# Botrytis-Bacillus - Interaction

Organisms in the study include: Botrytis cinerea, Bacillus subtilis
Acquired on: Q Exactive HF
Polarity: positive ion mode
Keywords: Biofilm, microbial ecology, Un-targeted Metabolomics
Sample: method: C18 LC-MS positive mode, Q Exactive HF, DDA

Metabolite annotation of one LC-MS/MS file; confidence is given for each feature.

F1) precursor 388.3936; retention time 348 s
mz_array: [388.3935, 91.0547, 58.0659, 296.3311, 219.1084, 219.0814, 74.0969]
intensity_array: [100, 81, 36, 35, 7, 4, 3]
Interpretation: N-Benzyldimethylstearyl ammonium, CCCCCCCCCCCCCCCCCC[N+](C)(C)Cc1ccccc1 or a close isomer (C27H50N, [M]+). Likely class: Benzene and substituted derivatives. (p = 0.97).
Chance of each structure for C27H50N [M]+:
- N-Benzyldimethylstearyl ammonium, CCCCCCCCCCCCCCCCCC[N+](C)(C)Cc1ccccc1 0.97
- something else 0.03

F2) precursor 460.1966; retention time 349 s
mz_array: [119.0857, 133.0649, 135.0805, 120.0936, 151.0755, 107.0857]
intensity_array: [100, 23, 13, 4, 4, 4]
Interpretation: Formula only (level 4): ion C24H30NO8+; adduct uncertain.

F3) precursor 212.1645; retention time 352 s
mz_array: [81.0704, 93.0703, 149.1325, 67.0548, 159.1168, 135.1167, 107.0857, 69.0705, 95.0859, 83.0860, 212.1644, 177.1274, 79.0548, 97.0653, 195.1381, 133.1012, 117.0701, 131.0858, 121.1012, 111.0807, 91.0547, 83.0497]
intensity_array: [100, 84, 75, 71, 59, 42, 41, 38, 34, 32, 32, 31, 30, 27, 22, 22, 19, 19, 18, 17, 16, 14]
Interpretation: Composition C12H22NO2+; not identified further. (p = 1.00)
